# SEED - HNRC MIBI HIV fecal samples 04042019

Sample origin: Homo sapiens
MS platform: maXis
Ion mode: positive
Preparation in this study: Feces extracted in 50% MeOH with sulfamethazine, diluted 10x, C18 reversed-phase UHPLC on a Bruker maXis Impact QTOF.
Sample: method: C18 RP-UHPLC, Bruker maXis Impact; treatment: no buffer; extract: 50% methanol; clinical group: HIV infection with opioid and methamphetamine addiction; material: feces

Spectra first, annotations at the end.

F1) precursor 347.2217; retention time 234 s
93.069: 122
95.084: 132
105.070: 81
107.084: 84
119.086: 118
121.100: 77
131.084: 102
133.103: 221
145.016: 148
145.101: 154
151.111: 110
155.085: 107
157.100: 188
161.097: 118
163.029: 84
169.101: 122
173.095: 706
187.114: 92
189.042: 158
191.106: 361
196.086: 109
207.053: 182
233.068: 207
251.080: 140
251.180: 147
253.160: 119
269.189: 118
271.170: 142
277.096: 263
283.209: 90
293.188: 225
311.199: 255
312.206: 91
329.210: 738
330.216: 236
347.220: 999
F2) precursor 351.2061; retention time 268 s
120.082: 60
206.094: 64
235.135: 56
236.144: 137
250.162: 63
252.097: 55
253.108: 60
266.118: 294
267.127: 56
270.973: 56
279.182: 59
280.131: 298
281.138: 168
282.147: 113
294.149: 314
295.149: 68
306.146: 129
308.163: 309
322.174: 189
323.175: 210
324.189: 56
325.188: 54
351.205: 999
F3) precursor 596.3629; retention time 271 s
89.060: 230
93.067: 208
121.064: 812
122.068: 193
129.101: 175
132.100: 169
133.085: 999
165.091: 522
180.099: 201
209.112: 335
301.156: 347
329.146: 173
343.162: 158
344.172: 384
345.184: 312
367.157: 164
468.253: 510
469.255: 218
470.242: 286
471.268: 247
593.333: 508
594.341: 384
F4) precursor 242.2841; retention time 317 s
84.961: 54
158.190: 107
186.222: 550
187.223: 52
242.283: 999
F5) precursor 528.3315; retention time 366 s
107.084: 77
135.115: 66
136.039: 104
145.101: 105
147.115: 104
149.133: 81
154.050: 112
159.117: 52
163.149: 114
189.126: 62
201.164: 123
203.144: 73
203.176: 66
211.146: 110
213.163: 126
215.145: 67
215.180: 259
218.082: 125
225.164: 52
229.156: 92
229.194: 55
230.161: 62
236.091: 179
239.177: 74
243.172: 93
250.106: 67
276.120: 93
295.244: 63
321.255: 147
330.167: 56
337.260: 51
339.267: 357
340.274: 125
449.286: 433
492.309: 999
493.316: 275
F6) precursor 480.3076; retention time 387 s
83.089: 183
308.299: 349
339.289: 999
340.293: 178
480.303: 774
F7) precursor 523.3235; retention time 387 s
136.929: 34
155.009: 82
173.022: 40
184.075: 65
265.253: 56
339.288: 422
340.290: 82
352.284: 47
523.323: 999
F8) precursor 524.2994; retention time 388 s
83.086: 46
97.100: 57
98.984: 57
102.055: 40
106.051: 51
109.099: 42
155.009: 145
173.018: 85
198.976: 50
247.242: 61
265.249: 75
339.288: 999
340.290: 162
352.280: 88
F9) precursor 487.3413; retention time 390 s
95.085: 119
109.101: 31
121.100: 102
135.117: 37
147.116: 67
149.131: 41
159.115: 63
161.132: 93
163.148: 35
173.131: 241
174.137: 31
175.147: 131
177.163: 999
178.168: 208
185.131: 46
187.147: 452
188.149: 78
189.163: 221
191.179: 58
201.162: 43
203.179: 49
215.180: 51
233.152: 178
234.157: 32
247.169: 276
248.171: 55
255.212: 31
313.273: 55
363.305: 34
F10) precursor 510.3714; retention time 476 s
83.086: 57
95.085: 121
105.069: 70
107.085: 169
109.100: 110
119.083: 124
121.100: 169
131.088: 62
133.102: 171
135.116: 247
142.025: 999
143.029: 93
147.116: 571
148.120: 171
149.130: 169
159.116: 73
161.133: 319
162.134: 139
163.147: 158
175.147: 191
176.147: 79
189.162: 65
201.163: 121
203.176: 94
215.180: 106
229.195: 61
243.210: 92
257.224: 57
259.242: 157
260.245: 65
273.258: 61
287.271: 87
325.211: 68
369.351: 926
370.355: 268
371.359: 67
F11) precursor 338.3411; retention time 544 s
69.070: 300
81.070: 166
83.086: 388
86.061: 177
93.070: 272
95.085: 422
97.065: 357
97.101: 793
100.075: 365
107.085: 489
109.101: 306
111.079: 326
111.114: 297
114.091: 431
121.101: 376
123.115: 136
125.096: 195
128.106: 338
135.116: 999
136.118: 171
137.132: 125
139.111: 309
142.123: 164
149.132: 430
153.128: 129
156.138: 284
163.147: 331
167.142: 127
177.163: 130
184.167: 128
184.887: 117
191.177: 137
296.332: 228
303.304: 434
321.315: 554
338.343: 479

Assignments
F1 (347.2217): Ion formula C21H31O4+; adduct and structure open.
F2 (351.2061): Formula C22H26N2O2, ion [M+H]+. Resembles vinpocetine (CCOC(=O)C1=CC2(CC)CCCN3CCc4c(n1c1ccccc41)C32) but not peak for peak; possibly an isomer.
F3 (596.3629): Ion formula C28H54NO12+; adduct and structure open.
F4 (242.2841): Ion formula C16H36N+; adduct and structure open.
F5 (528.3315): Ion C31H46NO6+, likely [M+H]+ of C31H45NO6; structure open.
Ranked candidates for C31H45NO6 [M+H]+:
- CC(CCC(=O)Nc1ccc(O)c(C(=O)O)c1)C1CCC2C3CCC4CC(O)CCC4(C)C3CC(O)C12C (in silico) (0.18)
- CC(CCC(=O)Nc1ccc(O)c(C(=O)O)c1)C1CCC2C3C(O)CC4CC(O)CCC4(C)C3CCC12C (0.06)
- something else (0.76)
F6 (480.3076): Ion formula C23H47NO7P+; adduct and structure open. Likely class: Glycerophospholipids.
F7 (523.3235): Ion C27H48NaO8+, likely [M+Na]+ of C27H48O8; structure open. Another ion of the same compound would help confirm this.
F8 (524.2994): C24H46NO9P, [M+H]+: LPS 18:1 or an isomer (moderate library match).
F9 (487.3413): Ion C30H47O5+, likely [M+H]+ of C30H46O5; structure open. Likely class: Prenol lipids.
F10 (510.3714): Ion C29H53NO4P+, likely [M+H]+ of C29H52NO4P; structure open.
Ranked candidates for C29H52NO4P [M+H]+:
- CC(C)CCCC(C)C1CCC2C3CC=C4CC(OP(=O)(O)OCCN)CCC4(C)C3CCC12C (0.22)
- CC(C)CCCC(C)C1CCC2C3CC=C4CC(NCCOP(=O)(O)O)CCC4(C)C3CCC12C (in silico) (0.04)
- something else (0.74)
F11 (338.3411): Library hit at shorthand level: FA 22:1 amide | C22H43NO | [M+H]+. Double-bond position and branching are not determined.
